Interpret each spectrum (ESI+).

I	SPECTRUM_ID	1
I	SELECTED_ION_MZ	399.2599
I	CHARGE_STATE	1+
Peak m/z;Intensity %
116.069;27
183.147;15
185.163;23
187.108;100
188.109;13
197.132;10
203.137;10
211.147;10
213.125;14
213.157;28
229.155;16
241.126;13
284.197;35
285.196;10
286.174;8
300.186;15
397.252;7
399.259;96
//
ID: Ion C19H35N4O5+, likely [M+H]+ of C19H34N4O5; structure open. Elutes at 2.2 min.
Assigned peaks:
  116.069 C5H10NO2+
  183.147 C10H19N2O+
  185.163 C10H21N2O+
  187.108 C8H15N2O3+
  197.132 C15H17+
  203.137 C9H19N2O3+
  211.147 C16H19+
  229.155 C11H21N2O3+
  241.126 C10H17N4O3+
  284.197 C14H26N3O3+
  285.196 C18H25N2O+
  286.174 C13H24N3O4+
  399.259 C19H35N4O5+ precursor

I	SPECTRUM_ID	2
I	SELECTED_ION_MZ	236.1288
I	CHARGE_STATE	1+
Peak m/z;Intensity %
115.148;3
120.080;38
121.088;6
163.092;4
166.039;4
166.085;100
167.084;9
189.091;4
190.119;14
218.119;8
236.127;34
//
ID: [M+H]+ of C13H17NO3. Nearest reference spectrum Phe-C4:0, CCCC(=O)NC(Cc1ccccc1)C(=O)O; the fit is partial, so an isomer is as likely. Elutes at 3.5 min.
Assigned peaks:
  120.080 C8H10N+
  166.085 C9H12NO2+ loss of C4H6O
  236.127 C13H18NO3+ precursor

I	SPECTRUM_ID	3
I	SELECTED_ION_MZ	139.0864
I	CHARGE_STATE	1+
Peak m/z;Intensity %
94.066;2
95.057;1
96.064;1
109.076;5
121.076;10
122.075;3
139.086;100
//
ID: Ion C7H11N2O+, likely [M+H]+ of C7H10N2O; structure open. Elutes at 1.1 min.
Assigned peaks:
  94.066 C6H8N+ loss of CH3NO
  109.076 C6H9N2+ loss of CH2O
  121.076 C7H9N2+ loss of H2O
  139.086 C7H11N2O+ precursor
Ranked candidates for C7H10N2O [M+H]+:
  2-(3-methylpyrazin-2-yl)ethanol, Cc1nccnc1CCO: 26%
  2-(6-methylpyrazin-2-yl)ethanol, Cc1cncc(CCO)n1: 21%
  2-(5-methylpyrazin-2-yl)ethanol, Cc1cnc(CCO)cn1: 5%
  3-(2-methyl-1H-imidazol-5-yl)prop-2-en-1-ol, Cc1ncc(C=CCO)[nH]1: 3%
  something else: 45%

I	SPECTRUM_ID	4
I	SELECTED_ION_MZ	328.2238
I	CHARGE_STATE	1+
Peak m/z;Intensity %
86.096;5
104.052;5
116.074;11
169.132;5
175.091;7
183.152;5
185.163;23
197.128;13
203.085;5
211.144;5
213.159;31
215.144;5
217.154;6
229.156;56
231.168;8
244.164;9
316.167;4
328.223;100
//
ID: Ion C16H30N3O4+, likely [M+H]+ of C16H29N3O4; structure open. Elutes at 2.3 min.
Assigned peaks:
  86.096 C5H12N+
  169.132 C9H17N2O+
  185.163 C10H21N2O+
  197.128 C10H17N2O2+
  211.144 C11H19N2O2+
  213.159 C11H21N2O2+
  215.144 C15H19O+
  217.154 C10H21N2O3+
  229.156 C11H21N2O3+ loss of C5H9NO
  231.168 C11H23N2O3+ loss of C5H7NO
  244.164 C11H22N3O3+ loss of C5H8O
  328.223 C16H30N3O4+ precursor
Ranked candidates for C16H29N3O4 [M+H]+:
  Val-Leu-Pro, CC(C)CC(NC(=O)C(N)C(C)C)C(=O)N1CCCC1C(=O)O: 6%
  Diprotin B, CC(C)CC(NC(=O)C1CCCN1C(=O)C(N)C(C)C)C(=O)O: 5%
  Ile-Val-Pro, CCC(C)C(N)C(=O)NC(C(=O)N1CCCC1C(=O)O)C(C)C: 3%
  something else: 86%

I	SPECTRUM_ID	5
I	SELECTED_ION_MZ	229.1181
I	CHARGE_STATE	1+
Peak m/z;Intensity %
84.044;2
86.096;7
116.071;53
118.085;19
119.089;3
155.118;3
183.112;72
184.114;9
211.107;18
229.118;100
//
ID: The ion is C10H17N2O4+. Likely class: Carboxylic acids and derivatives. Elutes at 1.5 min.
Assigned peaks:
  86.096 C5H12N+
  116.071 C5H10NO2+
  118.085 C5H12NO2+
  155.118 C8H15N2O+ loss of C2H2O3
  183.112 C9H15N2O2+ loss of CH2O2
  211.107 C10H15N2O3+ loss of H2O
  229.118 C10H17N2O4+ precursor

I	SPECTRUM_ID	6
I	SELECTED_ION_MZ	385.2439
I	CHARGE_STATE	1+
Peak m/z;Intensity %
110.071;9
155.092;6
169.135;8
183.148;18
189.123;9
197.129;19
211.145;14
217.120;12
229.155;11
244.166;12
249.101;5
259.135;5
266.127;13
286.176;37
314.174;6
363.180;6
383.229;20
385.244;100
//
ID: Ion C18H33N4O5+, likely [M+H]+ of C18H32N4O5; structure open. Likely class: Polypeptides. Elutes at 2.1 min.
Assigned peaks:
  110.071 C5H8N3+
  155.092 C6H11N4O+
  169.135 C9H17N2O+
  183.148 C10H19N2O+
  189.123 C8H17N2O3+
  197.129 C10H17N2O2+
  211.145 C11H19N2O2+
  217.120 C9H17N2O4+
  229.155 C11H21N2O3+
  244.166 C11H22N3O3+
  259.135 C16H19O3+
  286.176 C13H24N3O4+ loss of C5H9NO
  385.244 C18H33N4O5+ precursor

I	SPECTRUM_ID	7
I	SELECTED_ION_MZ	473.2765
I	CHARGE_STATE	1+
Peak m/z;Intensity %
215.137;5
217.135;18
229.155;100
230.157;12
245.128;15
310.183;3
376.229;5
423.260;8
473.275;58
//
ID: Ion C25H37N4O5+, likely [M+H]+ of C25H36N4O5; structure open. Elutes at 3.2 min.
Assigned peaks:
  215.137 C10H19N2O3+
  217.135 C13H17N2O+
  229.155 C11H21N2O3+
  245.128 C14H17N2O2+
  423.260 C21H35N4O5+ loss of C4H2
  473.275 C25H37N4O5+ precursor
Ranked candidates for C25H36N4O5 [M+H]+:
  CCC(C)C(NC(=O)C1CCCN1C(=O)C(Cc1ccccc1)NC(=O)C1CCCN1)C(=O)O (in silico): 19%
  CC(C)CC(NC(=O)C1CCCN1C(=O)C(Cc1ccccc1)NC(=O)C1CCCN1)C(=O)O (in silico): 3%
  something else: 78%

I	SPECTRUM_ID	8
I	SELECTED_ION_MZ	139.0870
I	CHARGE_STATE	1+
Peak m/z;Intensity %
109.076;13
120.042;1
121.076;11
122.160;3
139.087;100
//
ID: Ion C7H11N2O+, likely [M+H]+ of C7H10N2O; structure open. Elutes at 4.3 min.
Assigned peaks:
  109.076 C6H9N2+ loss of CH2O
  121.076 C7H9N2+ loss of H2O
  139.087 C7H11N2O+ precursor

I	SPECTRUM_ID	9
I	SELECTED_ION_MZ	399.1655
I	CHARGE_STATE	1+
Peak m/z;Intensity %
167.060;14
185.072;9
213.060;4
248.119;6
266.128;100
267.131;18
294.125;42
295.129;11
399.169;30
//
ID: Ion C20H23N4O5+, likely [M+H]+ of C20H22N4O5; structure open. Elutes at 4.3 min.
Assigned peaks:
  167.060 C11H7N2+
  185.072 C11H9N2O+
  213.060 C7H9N4O4+
  248.119 C16H14N3+
  266.128 C16H16N3O+
  294.125 C17H16N3O2+
  399.169 C20H23N4O5+ precursor
Ranked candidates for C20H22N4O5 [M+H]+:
  CC(C)C(NC(=O)c1cc2c(cn1)[nH]c1ccccc12)C(=O)NC(CO)C(=O)O (in silico): 22%
  something else: 78%

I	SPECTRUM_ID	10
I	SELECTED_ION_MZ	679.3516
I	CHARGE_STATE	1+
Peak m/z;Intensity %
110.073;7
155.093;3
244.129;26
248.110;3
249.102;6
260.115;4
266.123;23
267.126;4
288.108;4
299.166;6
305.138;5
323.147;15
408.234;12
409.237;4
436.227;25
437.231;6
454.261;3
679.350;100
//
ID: Ion C29H47N10O9+, likely [M+H]+ of C29H46N10O9; structure open. Elutes at 1.1 min.
Assigned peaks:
  155.093 C6H11N4O+
  679.350 C29H47N10O9+ precursor
Ranked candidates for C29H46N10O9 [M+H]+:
  CC(C)CC(NC(=O)CNC(=O)C(CCC(N)=O)NC(=O)C(N)Cc1cnc[nH]1)C(=O)N1CCCC1C(=O)NC(CCC(N)=O)C(=O)O: 46%
  CCC(C)C(NC(=O)CNC(=O)C(CCC(N)=O)NC(=O)C(N)Cc1cnc[nH]1)C(=O)N1CCCC1C(=O)NC(CCC(N)=O)C(=O)O (in silico): 5%
  something else: 49%

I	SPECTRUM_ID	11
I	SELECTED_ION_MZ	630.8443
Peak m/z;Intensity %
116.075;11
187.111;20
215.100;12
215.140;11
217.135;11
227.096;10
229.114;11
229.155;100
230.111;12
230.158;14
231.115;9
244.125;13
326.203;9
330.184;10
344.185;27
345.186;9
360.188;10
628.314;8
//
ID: No annotation. Elutes at 3.8 min.

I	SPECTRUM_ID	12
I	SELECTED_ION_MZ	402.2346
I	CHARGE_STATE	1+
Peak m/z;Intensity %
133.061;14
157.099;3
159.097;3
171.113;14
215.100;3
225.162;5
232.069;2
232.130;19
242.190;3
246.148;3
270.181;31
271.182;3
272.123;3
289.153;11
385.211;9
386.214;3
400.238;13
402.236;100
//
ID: Ion C17H32N5O6+, likely [M+H]+ of C17H31N5O6; structure open. Likely class: Polypeptides. Elutes at 1.4 min.
Assigned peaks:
  133.061 C4H9N2O3+
  171.113 C8H15N2O2+
  215.100 C4H15N4O6+
  232.069 C6H10N5O5+
  246.148 C15H20NO2+
  270.181 C13H24N3O3+
  272.123 C11H18N3O5+
  385.211 C17H29N4O6+ loss of NH3
  402.236 C17H32N5O6+ precursor
Ranked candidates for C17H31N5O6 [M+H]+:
  CCC(C)C(N)C(=O)NCC(=O)NC(C(=O)NC(CC(N)=O)C(=O)O)C(C)C (in silico): 7%
  CC(C)CC(N)C(=O)NCC(=O)NC(C(=O)NC(CC(N)=O)C(=O)O)C(C)C (in silico): 5%
  something else: 88%

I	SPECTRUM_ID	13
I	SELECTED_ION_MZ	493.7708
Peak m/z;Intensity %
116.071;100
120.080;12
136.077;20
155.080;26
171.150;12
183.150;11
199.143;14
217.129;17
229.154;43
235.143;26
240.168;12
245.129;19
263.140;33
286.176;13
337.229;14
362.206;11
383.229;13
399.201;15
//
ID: Unassigned. Elutes at 3.6 min.

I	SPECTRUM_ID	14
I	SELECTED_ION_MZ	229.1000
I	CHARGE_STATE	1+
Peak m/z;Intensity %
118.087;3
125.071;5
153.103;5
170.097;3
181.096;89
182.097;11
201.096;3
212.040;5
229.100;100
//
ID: Ion C10H17N2O2S+, likely [M+H]+ of C10H16N2O2S; structure open. Elutes at 2.1 min.
Assigned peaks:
  125.071 C6H9N2O+
  153.103 C8H13N2O+ loss of C2H4OS
  181.096 C9H13N2O2+ loss of CH4S
  229.100 C10H17N2O2S+ precursor
Ranked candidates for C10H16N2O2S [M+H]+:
  cyclo(methionylpropyl), CSCCC1NC(=O)C2CCCN2C1=O: 35%
  CSCCc1ncc(C(C)C)n(O)c1=O: 3%
  something else: 62%

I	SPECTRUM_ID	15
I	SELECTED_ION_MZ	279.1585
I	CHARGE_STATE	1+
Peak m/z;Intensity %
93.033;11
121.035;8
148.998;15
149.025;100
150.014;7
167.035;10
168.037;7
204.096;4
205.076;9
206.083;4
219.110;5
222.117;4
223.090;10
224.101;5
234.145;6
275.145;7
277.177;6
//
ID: Ion C16H23O4+, likely [M+H]+ of C16H22O4; structure open. Likely class: Benzene and substituted derivatives. Elutes at 6.3 min.
Assigned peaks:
  93.033 C6H5O+
  149.025 C8H5O3+
  167.035 C8H7O4+

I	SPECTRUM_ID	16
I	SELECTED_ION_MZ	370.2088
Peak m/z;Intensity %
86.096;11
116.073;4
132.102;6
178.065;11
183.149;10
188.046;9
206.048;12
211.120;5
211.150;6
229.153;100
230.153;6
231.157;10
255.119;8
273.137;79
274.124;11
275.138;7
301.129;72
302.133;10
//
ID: Unknown. Elutes at 4.6 min.

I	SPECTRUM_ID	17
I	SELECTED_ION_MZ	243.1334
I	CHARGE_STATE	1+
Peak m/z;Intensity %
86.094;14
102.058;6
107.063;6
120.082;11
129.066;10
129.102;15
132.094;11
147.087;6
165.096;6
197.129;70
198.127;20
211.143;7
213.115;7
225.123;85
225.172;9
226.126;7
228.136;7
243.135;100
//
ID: Ion C11H19N2O4+, likely [M+H]+ of C11H18N2O4; structure open. Elutes at 2.2 min.
Assigned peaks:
  120.082 C8H10N+
  129.066 C5H9N2O2+
  129.102 C6H13N2O+
  197.129 C10H17N2O2+ loss of CH2O2
  225.123 C11H17N2O3+ loss of H2O
  243.135 C11H19N2O4+ precursor

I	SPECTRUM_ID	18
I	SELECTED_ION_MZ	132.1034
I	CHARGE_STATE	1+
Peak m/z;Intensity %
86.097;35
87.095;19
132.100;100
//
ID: Ion C6H14NO2+, likely [M+H]+ of C6H13NO2; structure open. Elutes at 5.4 min.
Assigned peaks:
  86.097 C5H12N+ loss of CH2O2
  132.100 C6H14NO2+ precursor
Ranked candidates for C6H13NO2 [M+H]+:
  Leucine, CC(C)CC(N)C(=O)O: 9%
  Isoleucine, CCC(C)C(N)C(=O)O: 8%
  something else: 83%

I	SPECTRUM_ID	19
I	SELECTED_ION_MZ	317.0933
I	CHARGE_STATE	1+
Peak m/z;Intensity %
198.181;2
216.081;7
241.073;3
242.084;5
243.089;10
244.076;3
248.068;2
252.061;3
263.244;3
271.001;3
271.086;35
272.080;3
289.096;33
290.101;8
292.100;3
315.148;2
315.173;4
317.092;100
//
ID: Ion C19H13N2O3+, likely [M+H]+ of C19H12N2O3; structure open. Elutes at 5.0 min.
Assigned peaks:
  216.081 C16H10N+
  243.089 C17H11N2+ loss of C2H2O3
  244.076 C17H10NO+ loss of C2H3NO2
  248.068 C16H10NO2+ loss of C3H3NO
  271.086 C18H11N2O+ loss of CH2O2
  289.096 C18H13N2O2+ loss of CO
  317.092 C19H13N2O3+ precursor
Ranked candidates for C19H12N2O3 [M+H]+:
  1-benzoyl-9H-pyrido[3,4-b]indole-3-carboxylic acid, O=C(O)c1cc2c([nH]c3ccccc32)c(C(=O)c2ccccc2)n1: 16%
  something else: 84%

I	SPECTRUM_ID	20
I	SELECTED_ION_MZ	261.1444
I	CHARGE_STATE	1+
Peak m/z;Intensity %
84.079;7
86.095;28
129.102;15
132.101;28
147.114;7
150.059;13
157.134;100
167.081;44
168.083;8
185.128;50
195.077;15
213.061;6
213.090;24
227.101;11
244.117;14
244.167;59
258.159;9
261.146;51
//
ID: Ion C11H21N2O5+, likely [M+H]+ of C11H20N2O5; structure open. Likely class: Carboxylic acids and derivatives. Elutes at 1.3 min.
Assigned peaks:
  86.095 C5H12N+
  129.102 C6H13N2O+
  132.101 C6H14NO2+
  147.114 C6H15N2O2+
  157.134 C8H17N2O+
  167.081 C8H11N2O2+ loss of C3H10O3
  185.128 C9H17N2O2+ loss of C2H4O3
  195.077 C9H11N2O3+ loss of C2H10O2
  227.101 C10H15N2O4+ loss of CH6O
  244.117 C11H18NO5+ loss of NH3
  261.146 C11H21N2O5+ precursor

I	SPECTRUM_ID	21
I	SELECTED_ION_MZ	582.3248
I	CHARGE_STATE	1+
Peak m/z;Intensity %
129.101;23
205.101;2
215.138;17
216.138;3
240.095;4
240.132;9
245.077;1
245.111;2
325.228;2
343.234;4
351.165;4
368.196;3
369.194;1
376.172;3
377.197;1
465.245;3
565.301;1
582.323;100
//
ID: Ion C26H44N7O8+, likely [M+H]+ of C26H43N7O8; structure open. Elutes at 1.0 min.
Assigned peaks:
  129.101 C6H13N2O+
  205.101 C16H13+
  215.138 C10H19N2O3+
  216.138 C14H18NO+
  325.228 C21H29N2O+
  368.196 C16H26N5O5+
  565.301 C26H41N6O8+ loss of NH3
  582.323 C26H44N7O8+ precursor
Ranked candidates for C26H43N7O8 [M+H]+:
  CC(C)C(NC(=O)C1CCCN1C(=O)C(CCCCN)NC(=O)C(CCC(N)=O)NC(=O)C1CCC(=O)N1)C(=O)O (in silico): 17%
  something else: 83%

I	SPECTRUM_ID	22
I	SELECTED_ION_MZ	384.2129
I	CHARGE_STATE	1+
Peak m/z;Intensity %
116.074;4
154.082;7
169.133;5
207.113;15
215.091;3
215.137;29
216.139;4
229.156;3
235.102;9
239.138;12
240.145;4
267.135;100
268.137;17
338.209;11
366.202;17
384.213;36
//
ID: Ion C18H30N3O6+, likely [M+H]+ of C18H29N3O6; structure open. Elutes at 3.6 min.
Assigned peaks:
  154.082 C3H12N3O4+
  169.133 C9H17N2O+
  207.113 C11H15N2O2+
  215.137 C10H19N2O3+
  239.138 C12H19N2O3+
  267.135 C13H19N2O4+
  338.209 C17H28N3O4+ loss of CH2O2
  366.202 C18H28N3O5+ loss of H2O
  384.213 C18H30N3O6+ precursor

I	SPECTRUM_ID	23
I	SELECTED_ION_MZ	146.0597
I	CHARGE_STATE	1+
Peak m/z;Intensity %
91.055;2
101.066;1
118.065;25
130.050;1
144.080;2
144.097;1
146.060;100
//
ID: The ion is C9H8NO+. Elutes at 1.1 min.
Assigned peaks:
  91.055 C7H7+ loss of C2HNO
  118.065 C8H8N+ loss of CO
  146.060 C9H8NO+ precursor

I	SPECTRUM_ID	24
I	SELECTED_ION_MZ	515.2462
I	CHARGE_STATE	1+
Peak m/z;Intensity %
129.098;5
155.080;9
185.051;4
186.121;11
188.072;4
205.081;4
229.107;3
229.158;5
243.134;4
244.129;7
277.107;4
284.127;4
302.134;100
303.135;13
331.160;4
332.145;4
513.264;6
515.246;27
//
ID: Ion C21H35N6O9+, likely [M+H]+ of C21H34N6O9; structure open. Elutes at 1.1 min.
Assigned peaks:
  188.072 C11H10NO2+
  229.158 C16H21O+
  244.129 C10H18N3O4+
  302.134 C12H20N3O6+
  515.246 C21H35N6O9+ precursor
Ranked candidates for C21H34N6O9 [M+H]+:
  CC(C)C(NC(=O)C(N)CC(N)=O)C(=O)N1CCCC1C(=O)NCC(=O)NC(CCC(=O)O)C(=O)O (in silico): 13%
  something else: 87%

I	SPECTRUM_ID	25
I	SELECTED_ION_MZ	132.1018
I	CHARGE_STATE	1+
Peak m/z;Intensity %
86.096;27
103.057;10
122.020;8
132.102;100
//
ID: The ion is C6H14NO2+. Likely class: Carboxylic acids and derivatives. May be an in-source fragment. Elutes at 1.3 min.
Assigned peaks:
  86.096 C5H12N+ loss of CH2O2
  132.102 C6H14NO2+ precursor

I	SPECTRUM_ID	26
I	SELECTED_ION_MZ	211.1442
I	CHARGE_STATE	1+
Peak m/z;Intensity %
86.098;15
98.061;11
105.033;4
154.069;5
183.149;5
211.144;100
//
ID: Ion C11H19N2O2+, likely [M+H]+ of C11H18N2O2; structure open. Elutes at 4.2 min.
Assigned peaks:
  86.098 C5H12N+
  98.061 C5H8NO+
  105.033 C7H5O+
  183.149 C10H19N2O+ loss of CO
  211.144 C11H19N2O2+ precursor
Ranked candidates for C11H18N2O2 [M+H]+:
  Cyclo(proline-leucine), CC(C)CC1NC(=O)C2CCCN2C1=O: 37%
  CCCCC1NC(=O)C2CCCN2C1=O: 11%
  something else: 52%

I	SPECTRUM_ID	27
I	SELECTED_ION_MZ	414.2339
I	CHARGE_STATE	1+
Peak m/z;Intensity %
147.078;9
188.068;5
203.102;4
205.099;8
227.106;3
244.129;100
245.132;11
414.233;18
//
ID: Ion C18H32N5O6+, likely [M+H]+ of C18H31N5O6; structure open. Elutes at 1.2 min.
Assigned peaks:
  147.078 C5H11N2O3+
  244.129 C10H18N3O4+
  414.233 C18H32N5O6+ precursor
Ranked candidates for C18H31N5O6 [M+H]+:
  CC(N)C(=O)NC(C(=O)N1CCCC1C(=O)NC(CCC(N)=O)C(=O)O)C(C)C (in silico): 6%
  CCC(C)C(NC(=O)CN)C(=O)N1CCCC1C(=O)NC(CCC(N)=O)C(=O)O (in silico): 6%
  CC(C)CC(NC(=O)CN)C(=O)N1CCCC1C(=O)NC(CCC(N)=O)C(=O)O (in silico): 4%
  something else: 84%

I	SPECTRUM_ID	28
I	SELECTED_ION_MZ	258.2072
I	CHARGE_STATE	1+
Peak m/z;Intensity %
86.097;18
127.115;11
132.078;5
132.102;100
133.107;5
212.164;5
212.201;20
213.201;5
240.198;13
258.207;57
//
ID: Ion C14H28NO3+, likely [M+H]+ of C14H27NO3; structure open. Likely class: Carboxylic acids and derivatives. Elutes at 5.0 min.
Assigned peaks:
  86.097 C5H12N+
  132.102 C6H14NO2+
  212.164 C12H22NO2+ loss of C2H6O
  212.201 C13H26NO+ loss of CH2O2
  240.198 C14H26NO2+ loss of H2O
  258.207 C14H28NO3+ precursor
Ranked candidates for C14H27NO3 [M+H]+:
  Leu-C8:0, CCCCCCCC(=O)NC(CC(C)C)C(=O)O: 14%
  3-methyl-2-(octanoylamino)pentanoic acid, CCCCCCCC(=O)NC(C(=O)O)C(C)CC (in silico): 6%
  something else: 80%

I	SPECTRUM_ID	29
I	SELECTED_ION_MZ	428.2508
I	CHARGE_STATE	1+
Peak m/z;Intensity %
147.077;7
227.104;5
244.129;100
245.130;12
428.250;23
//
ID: Ion C19H34N5O6+, likely [M+H]+ of C19H33N5O6; structure open. Elutes at 1.0 min.
Assigned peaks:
  147.077 C5H11N2O3+
  227.104 C10H15N2O4+
  244.129 C10H18N3O4+
  428.250 C19H34N5O6+ precursor
Ranked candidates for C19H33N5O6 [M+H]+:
  CCC(C)C(NC(=O)C(C)N)C(=O)N1CCCC1C(=O)NC(CCC(N)=O)C(=O)O (in silico): 14%
  CC(C)CC(NC(=O)C(C)N)C(=O)N1CCCC1C(=O)NC(CCC(N)=O)C(=O)O (in silico): 9%
  something else: 77%

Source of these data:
Organism or sample type: Staphylococcus epidermidis
Mass spectrometer: maXis
Preparation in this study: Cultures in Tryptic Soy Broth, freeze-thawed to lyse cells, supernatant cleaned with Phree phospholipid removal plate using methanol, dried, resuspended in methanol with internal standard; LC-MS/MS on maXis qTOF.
Material: bacterial culture supernatant extract
Setting: healthy human skin isolate
Extract: methanol
Medium: Tryptic Soy Broth
Project: Staphylococcus healthy skin isolates
